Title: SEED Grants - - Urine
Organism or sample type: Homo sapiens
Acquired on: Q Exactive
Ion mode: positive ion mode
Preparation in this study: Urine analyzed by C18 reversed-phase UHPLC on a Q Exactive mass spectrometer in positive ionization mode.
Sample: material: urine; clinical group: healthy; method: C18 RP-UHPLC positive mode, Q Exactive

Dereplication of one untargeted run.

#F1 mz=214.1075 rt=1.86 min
(214.1077, 239) C10H16NO4+ (precursor);(196.0966, 225) C10H14NO3+ (H2O lost);(186.1126, 265) C9H16NO3+ (CO lost);(175.0965, 999) C8H15O4+ (C2HN lost);(168.1020, 467) C9H14NO2+ (CH2O2 lost);(157.0857, 225) C8H13O3+ (C2H3NO lost);(151.0754, 210) C9H11O2+ (CH5NO2 lost);(150.0913, 86) C9H12NO+ (CH2O2 + H2O lost);(140.1073, 167) C8H14NO+ (C2H2O3 lost);(139.0755, 134) C8H11O2+ (C2H5NO2 lost);(123.0806, 150) C8H11O+ (C2H5NO3 lost);(114.0372, 164);(111.0804, 356) C7H11O+;(107.0490, 87) C7H7O+;(105.0696, 96) C8H9+;(95.0856, 118) C7H11+;(93.0700, 116) C7H9+;(83.0857, 463) C6H11+;(72.0810, 393) C4H10N+;(69.0702, 121) C5H9+;(61.0401, 338);(55.0548, 90) C4H7+
ID: Composition C10H16NO4+; not identified further. Estimated probability 1.00.

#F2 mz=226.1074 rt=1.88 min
(226.1075, 52) C11H16NO4+ (precursor);(161.0629, 43);(151.0390, 47) C8H7O3+ (C3H9NO lost);(143.0526, 146);(130.0499, 999) C5H8NO3+ (C6H8O lost);(115.0575, 73);(114.0914, 241) C6H12NO+;(114.0664, 175);(113.0597, 221) C6H9O2+;(102.0549, 119) C4H8NO2+;(101.0420, 56);(97.0648, 144) C6H9O+;(95.0492, 155) C6H7O+;(86.0965, 61) C5H12N+;(84.0445, 509) C4H6NO+;(83.0605, 48);(71.0494, 125) C4H7O+;(69.0702, 237) C5H9+;(67.0546, 70) C5H7+;(61.0110, 72);(55.0183, 69) C3H3O+
ID: Composition C11H16NO4+; not identified further. Likely class: Carboxylic acids and derivatives. Estimated probability 0.99.

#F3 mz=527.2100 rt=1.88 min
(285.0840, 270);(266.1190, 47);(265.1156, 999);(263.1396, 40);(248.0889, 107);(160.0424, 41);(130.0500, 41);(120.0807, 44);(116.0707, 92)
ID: No annotation.

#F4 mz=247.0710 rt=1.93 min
(247.0710, 983) C12H11N2O4+ (precursor);(229.0609, 44) C12H9N2O3+ (H2O lost);(203.0814, 105) C11H11N2O2+ (CO2 lost);(202.0699, 48);(201.1229, 91);(201.0658, 999) C11H9N2O2+ (CH2O2 lost);(187.0965, 244);(173.0710, 421) C10H9N2O+ (C2H2O3 lost);(163.0027, 89);(136.0759, 80);(132.1019, 58);(130.0499, 64);(129.0657, 57);(122.0271, 77);(91.0542, 128) C7H7+;(86.0965, 181);(86.0319, 60);(85.0285, 967) C4H5O2+;(84.0445, 116) C4H6NO+;(81.0337, 145) C5H5O+;(61.0400, 79);(60.0812, 78)
ID: C12H11N2O4+; most likely C12H10N2O4 as [M+H]+. No structure assigned. Estimated probability 0.84.

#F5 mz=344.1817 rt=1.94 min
(201.1233, 324) C9H17N2O3+;(169.0859, 97);(116.0706, 999) C5H10NO2+;(86.0965, 231) C5H12N+;(85.0285, 138);(70.0654, 166) C4H8N+;(55.0547, 57) C4H7+
ID: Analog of Valylproline (CC(C)C(N)C(=O)N1CCCC1C(=O)O); mass difference +129.0426, +C5H7NO3. (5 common, 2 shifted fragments) So [M+H]+ of C15H25N3O6. The link is tentative.

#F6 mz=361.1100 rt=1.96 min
(293.0812, 101);(275.0702, 306);(226.0379, 63);(208.0281, 130);(186.0844, 70);(185.0808, 999) C9H13O4+;(184.0371, 69);(170.0574, 305) C8H10O4+•;(167.1070, 77) C10H15O2+;(167.0708, 93) C9H11O3+;(165.0912, 69) C10H13O2+;(154.0623, 76);(153.0546, 329) C8H9O3+;(149.0958, 89) C10H13O+;(137.0963, 93) C9H13O+;(125.0596, 86) C7H9O2+;(119.0855, 93) C9H11+;(114.0659, 135);(109.0647, 289) C7H9O+;(107.0854, 58) C8H11+;(85.0285, 299) C4H5O2+;(60.0812, 68)
ID: C15H21O10+; most likely C15H20O10 as [M+H]+. No structure assigned. Likely class: Organooxygen compounds. Estimated probability 0.94.

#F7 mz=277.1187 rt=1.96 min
(259.1081, 236) C14H15N2O3+ (H2O lost);(231.1127, 416) C13H15N2O2+ (CH2O2 lost);(186.0912, 121) C12H12NO+ (C2H5NO3 lost);(172.0968, 248) C8H14NO3+;(172.0793, 62);(143.0640, 47);(130.0863, 229) C6H12NO2+;(126.0912, 143) C7H12NO+;(126.0371, 89);(121.0841, 42);(120.0807, 999) C8H10N+;(112.0756, 69) C6H10NO+;(85.0648, 43) C5H9O+;(85.0284, 266) C4H5O2+;(84.0808, 239) C5H10N+;(84.0444, 219) C4H6NO+;(60.0812, 50) C3H10N+
ID: C14H17N2O4+; most likely C14H16N2O4 as [M+H]+. No structure assigned. Likely class: Carboxylic acids and derivatives. Estimated probability 0.96.
Candidates for C14H16N2O4 [M+H]+, with the chance of each: 3-(5-benzyl-3,6-dioxopiperazin-2-yl)propanoic acid, O=C(O)CCC1NC(=O)C(Cc2ccccc2)NC1=O (17%); something else (83%)

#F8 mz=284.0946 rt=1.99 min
(221.1003, 79);(220.0969, 999) C12H14NO3+ (CH4OS lost);(197.1284, 41);(174.0913, 379) C11H12NO+;(166.0532, 261) C5H12NO3S+;(149.0268, 67) C5H9O3S+;(102.0550, 46) C4H8NO2+;(91.0541, 144) C7H7+;(75.0265, 83) C3H7S+;(74.0239, 165) C2H4NO2+;(56.0499, 167) C3H6N+
ID: C13H18NO4S+; most likely C13H17NO4S as [M+H]+. No structure assigned. Likely class: Carboxylic acids and derivatives. Estimated probability 0.99.
Candidates for C13H17NO4S [M+H]+, with the chance of each: 4-methylsulfinyl-2-[(2-phenylacetyl)amino]butanoic acid, CS(=O)CCC(NC(=O)Cc1ccccc1)C(=O)O (in silico) (22%); something else (78%)

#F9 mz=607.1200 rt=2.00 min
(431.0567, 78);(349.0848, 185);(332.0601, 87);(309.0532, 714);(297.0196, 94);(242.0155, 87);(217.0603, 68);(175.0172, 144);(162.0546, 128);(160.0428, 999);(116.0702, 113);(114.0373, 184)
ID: No confident match or formula.

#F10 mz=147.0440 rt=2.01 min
(147.0441, 844) C9H7O2+ (precursor);(120.0525, 51);(119.0491, 999) C8H7O+ (CO lost);(91.0542, 338) C7H7+ (C2O2 lost);(86.0601, 105)
ID: Composition C9H7O2+; not identified further. Possibly formed in the source. Estimated probability 1.00.

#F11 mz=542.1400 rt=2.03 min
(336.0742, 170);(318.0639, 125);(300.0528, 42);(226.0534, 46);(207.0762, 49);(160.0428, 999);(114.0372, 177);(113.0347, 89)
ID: No annotation.

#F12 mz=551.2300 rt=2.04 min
(321.1438, 141) C16H21N2O5+;(298.1182, 379) C16H16N3O3+;(294.1323, 136);(292.1173, 182) C15H18NO5+;(287.1001, 74);(276.1227, 129) C15H18NO4+;(270.1235, 303) C15H16N3O2+;(263.1380, 138) C14H19N2O3+;(258.1127, 291) C15H16NO3+;(241.0815, 277) C10H13N2O5+;(195.0763, 75) C9H11N2O3+;(184.0756, 248) C12H10NO+;(183.0917, 337) C12H11N2+;(172.0757, 170) C11H10NO+;(160.0426, 78);(157.0754, 70) C10H9N2+;(156.0810, 732) C11H10N+;(144.0806, 335) C10H10N+;(130.0652, 177) C9H8N+;(120.0807, 153) C8H10N+;(116.0706, 999) C5H10NO2+;(70.0654, 210) C4H8N+
ID: C25H35N4O10+; most likely C25H34N4O10 as [M+H]+. No structure assigned. Estimated probability 0.93.

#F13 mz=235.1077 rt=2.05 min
(235.1086, 73) C12H15N2O3+ (precursor);(218.0803, 153) C12H12NO3+ (NH3 lost);(216.1131, 59);(207.1129, 863) C11H15N2O2+ (CO lost);(189.0658, 73) C10H9N2O2+ (C2H6O lost);(174.1125, 60);(162.0550, 698) C9H8NO2+ (C3H7NO lost);(135.0806, 69) C9H11O+;(134.0600, 999) C8H8NO+;(133.0286, 85) C8H5O2+;(132.1021, 111);(128.1069, 403);(113.0597, 76) C6H9O2+;(111.0443, 58) C6H7O2+;(107.0491, 230) C7H7O+;(101.0709, 320) C4H9N2O+;(86.0965, 279);(81.0338, 57) C5H5O+;(73.0763, 76) C3H9N2+;(72.0810, 63) C4H10N+;(72.0446, 105) C3H6NO+;(61.0400, 62)
ID: Composition C12H15N2O3+; not identified further. Estimated probability 0.98.

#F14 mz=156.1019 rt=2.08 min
(156.1019, 49) C8H14NO2+ (precursor);(130.0651, 122);(128.1069, 215) C7H14NO+ (CO lost);(114.0662, 260);(110.0713, 103);(86.0965, 999) C5H12N+ (C3H2O2 lost);(69.0702, 69) C5H9+ (C3H5NO2 lost)
ID: Composition C8H14NO2+; not identified further. Estimated probability 1.00.
Candidates, with the chance of each: N-Acetyl-allo-isoleucine, CCC(C)C(NC(C)=O)C(=O)O as [M+H-H2O]+ (12%); 4-butyl-2-methyl-4H-1,3-oxazol-5-one, CCCCC1N=C(C)OC1=O as [M+H]+ (7%); N-acetyl-l-leucine, CC(=O)NC(CC(C)C)C(=O)O as [M+H-H2O]+ (6%); 4-[(2S)-butan-2-yl]-2-methyl-4H-1,3-oxazol-5-one, CCC(C)C1N=C(C)OC1=O as [M+H]+ (5%); 2-methyl-4-(2-methylpropyl)-4H-1,3-oxazol-5-one, CC1=NC(CC(C)C)C(=O)O1 as [M+H]+ (4%); something else (66%)

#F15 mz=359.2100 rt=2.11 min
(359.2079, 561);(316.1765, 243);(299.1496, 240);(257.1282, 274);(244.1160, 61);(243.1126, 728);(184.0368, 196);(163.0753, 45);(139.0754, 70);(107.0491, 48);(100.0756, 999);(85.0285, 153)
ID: Not annotated.

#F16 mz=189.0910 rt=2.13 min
(189.0887, 282);(171.0804, 524) C12H11O+ (H2O lost);(165.0358, 89);(162.0552, 245);(161.0961, 427) C11H13O+ (CO lost);(147.0250, 297);(145.1012, 698) C11H13+ (CO2 lost);(143.0856, 999) C11H11+ (CH2O2 lost);(130.0778, 212) C10H10+•;(130.0498, 201);(129.0699, 93) C10H9+ (C2H4O2 lost);(129.0552, 98);(128.0620, 273) C10H8+•;(126.0916, 108);(119.0301, 118);(117.0699, 887) C9H9+ (C3H4O2 lost);(105.0699, 302) C8H9+ (C4H4O2 lost);(100.0757, 91);(91.0543, 410) C7H7+ (C5H6O2 lost);(84.0809, 163);(81.0338, 105) C5H5O+;(61.0401, 138)
ID: Level 4: C12H13O2+.

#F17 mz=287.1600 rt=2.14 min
(287.1597, 199) C13H23N2O5+ (precursor);(270.1327, 81) C13H20NO5+ (NH3 lost);(269.1838, 87);(269.1532, 73);(242.1388, 124) C12H20NO4+ (CH3NO lost);(233.1171, 56);(187.1124, 71);(158.1177, 512) C8H16NO2+;(147.0764, 421) C5H11N2O3+;(141.0910, 406) C8H13O2+;(130.0499, 654) C5H8NO3+;(129.0658, 403) C5H9N2O2+;(123.0805, 180) C8H11O+;(102.0549, 83) C4H8NO2+;(101.0710, 100) C4H9N2O+;(99.0804, 999) C6H11O+;(95.0855, 362) C7H11+;(84.0445, 174) C4H6NO+;(83.0605, 77) C4H7N2+;(81.0700, 530) C6H9+;(79.0544, 66) C6H7+;(61.0400, 56)
ID: C13H23N2O5+; most likely C13H22N2O5 as [M+H]+. No structure assigned. Likely class: Carboxylic acids and derivatives. Estimated probability 0.95.

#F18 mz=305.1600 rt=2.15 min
(305.1602, 828) C15H21N4O3+ (precursor);(287.1497, 94) C15H19N4O2+ (H2O lost);(263.1500, 132) C13H19N4O2+ (C2H2O lost);(227.1281, 100) C13H15N4+ (C2H6O3 lost);(218.1291, 163) C12H16N3O+ (C3H5NO2 lost);(217.1450, 311) C12H17N4+ (C3H4O3 lost);(202.1338, 74) C12H16N3+;(201.1216, 66);(200.1182, 999) C12H14N3+;(161.1075, 43) C10H13N2+;(145.0967, 46) C6H13N2O2+;(143.1067, 125) C8H15O2+;(134.0712, 96) C7H8N3+;(125.0961, 154) C8H13O+;(97.1012, 122) C7H13+;(94.0321, 43);(86.0965, 51) C5H12N+;(86.0318, 58);(85.0285, 757) C4H5O2+;(84.0809, 43) C5H10N+;(83.0857, 53) C6H11+;(60.0812, 103) C3H10N+
ID: C15H21N4O3+ fits the precursor and fragments; [M+H]+ of C15H20N4O3. Structure not assigned.

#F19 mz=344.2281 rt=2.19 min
(327.2010, 230) C14H31O8+ (NH3 lost);(201.1233, 263);(177.1122, 141) C8H17O4+;(133.0859, 631) C6H13O3+;(116.0706, 772);(89.0597, 999) C4H9O2+;(86.0965, 167);(85.0285, 68) C4H5O2+;(70.0654, 129)
ID: Composition C14H34NO8+; not identified further. Likely class: Organooxygen compounds. Estimated probability 1.00.

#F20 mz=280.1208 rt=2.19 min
(280.1209, 76) C11H22NO5S+ (precursor);(262.1103, 119) C11H20NO4S+ (H2O lost);(244.0999, 179) C11H18NO3S+ (2 H2O lost);(221.0813, 76);(217.0891, 55) C10H17O3S+ (CH5NO2 lost);(216.1052, 117) C10H18NO2S+ (CH2O2 + H2O lost);(206.1523, 57);(175.1228, 74);(148.1120, 60) C10H14N+;(141.0909, 58) C8H13O2+;(133.0859, 97) C6H13O3+;(120.0808, 89) C8H10N+;(120.0113, 999) C3H6NO2S+;(113.0961, 61) C7H13O+;(113.0596, 194) C6H9O2+;(95.0855, 234) C7H11+;(89.0597, 361) C4H9O2+;(87.0441, 111) C4H7O2+;(85.0285, 849) C4H5O2+;(84.0808, 84) C5H10N+;(74.0061, 134) C2H4NS+;(60.0812, 99) C3H10N+
ID: C11H22NO5S+; most likely C11H21NO5S as [M+H]+. No structure assigned. Likely class: Carboxylic acids and derivatives. Estimated probability 0.87.
Candidates for C11H21NO5S [M+H]+, with the chance of each: CCCCCC(O)C(SCC(N)C(=O)O)C(=O)O (in silico) (15%); something else (85%)

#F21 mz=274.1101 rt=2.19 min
(257.0838, 155) C12H17O4S+ (NH3 lost);(197.0808, 97) C10H13O4+ (C2H7NS lost);(179.0702, 123) C10H11O3+ (C2H9NOS lost);(161.0596, 150) C10H9O2+;(151.0754, 301) C9H11O2+;(137.0598, 83) C8H9O2+;(135.0803, 51) C9H11O+;(133.0647, 205) C9H9O+;(127.0947, 46);(126.0913, 325) C7H12NO+;(119.0491, 289) C8H7O+;(116.0706, 999) C5H10NO2+;(105.0699, 132) C8H9+;(104.0528, 205) C4H10NS+;(91.0542, 82) C7H7+;(84.0808, 119) C5H10N+;(74.0603, 105) C3H8NO+;(70.0654, 248) C4H8N+;(56.0500, 55) C3H6N+
ID: Tentative composition C12H20NO4S+. Estimated probability 0.73.

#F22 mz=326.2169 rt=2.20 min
(309.0840, 95);(281.1582, 57) C12H25O7+ (C2H7N lost);(263.1487, 631) C12H23O6+ (C2H9NO lost);(223.1556, 158) C13H21NO2+•;(196.1080, 97);(183.1130, 555);(177.1122, 420) C8H17O4+;(166.0861, 137) C9H12NO2+;(155.1179, 454);(152.0319, 81);(136.0759, 118) C8H10NO+;(133.0859, 407) C6H13O3+;(123.0528, 84);(116.0706, 285) C5H10NO2+;(115.0502, 141);(113.0596, 260) C6H9O2+;(110.0713, 78);(89.0597, 999) C4H9O2+;(87.0442, 185) C4H7O2+;(85.0284, 219) C4H5O2+;(84.0809, 147) C5H10N+;(70.0654, 105) C4H8N+
ID: Composition C14H32NO7+; not identified further. Another ion of the same compound would help confirm this. Estimated probability 0.95.

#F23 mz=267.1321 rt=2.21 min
(267.1313, 999) C11H20N2NaO4+ (precursor);(250.1048, 143) C11H17NNaO4+ (NH3 lost);(249.1189, 12);(222.1108, 11) C10H17NNaO3+ (CH3NO lost);(221.1652, 11);(192.1020, 14) C11H14NO2+ (H6NNaO2 lost);(169.0584, 180) C5H10N2NaO3+ (C6H10O lost);(152.0319, 132) C5H7NNaO3+;(151.0479, 136) C5H8N2NaO2+;(148.1121, 47) C10H14N+;(146.0961, 13) C10H12N+;(136.0757, 17) C8H10NO+;(134.0962, 16) C9H12N+;(131.0532, 12);(130.0500, 34) C5H8NO3+;(124.0371, 17) C4H7NNaO2+;(123.0528, 34) C4H8N2NaO+;(121.0649, 16) C8H9O+;(85.0284, 42) C4H5O2+;(84.0809, 12) C5H10N+;(84.0446, 12) C4H6NO+;(61.0401, 14)
ID: Composition C11H20N2NaO4+; not identified further. Likely class: Carboxylic acids and derivatives. Estimated probability 1.00.

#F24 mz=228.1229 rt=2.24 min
(183.0914, 55);(130.0499, 999) C5H8NO3+ (C6H10O lost);(116.1070, 255) C6H14NO+;(102.0550, 164) C4H8NO2+;(99.0804, 106) C6H11O+;(84.0445, 532) C4H6NO+;(83.0604, 78);(71.0858, 150) C5H11+
ID: Composition C11H18NO4+; not identified further. Likely class: Carboxylic acids and derivatives. Estimated probability 1.00.

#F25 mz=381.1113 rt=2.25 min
(381.1123, 201) C17H21N2O6S+ (precursor);(350.0885, 98);(349.0854, 986) C16H17N2O5S+ (CH4O lost);(335.1059, 108) C16H19N2O4S+ (CH2O2 lost);(301.1177, 143) C16H17N2O4+ (CH4O2S lost);(255.0431, 318) C10H11N2O4S+;(249.0868, 211) C12H13N2O4+;(243.0432, 135) C9H11N2O4S+;(221.0921, 116) C11H13N2O3+;(217.0609, 111) C11H9N2O3+;(194.0813, 206) C10H12NO3+;(187.0536, 142);(162.0548, 136) C9H8NO2+;(160.0427, 999) C6H10NO2S+;(157.1224, 141) C9H17O2+;(134.0600, 148) C8H8NO+;(127.0502, 318) C5H7N2O2+;(123.0805, 93) C8H11O+;(114.0372, 210) C5H8NS+;(107.0491, 277) C7H7O+;(87.0263, 98) C4H7S+;(84.0809, 179) C5H10N+
ID: C17H21N2O6S+; most likely C17H20N2O6S as [M+H]+. No structure assigned. Likely class: Peptidomimetics. Estimated probability 0.98.
Candidates for C17H20N2O6S [M+H]+, with the chance of each: COC1(NC(=O)COc2ccccc2)C(=O)N2C(C(=O)O)C(C)(C)SC21 (13%); something else (87%)
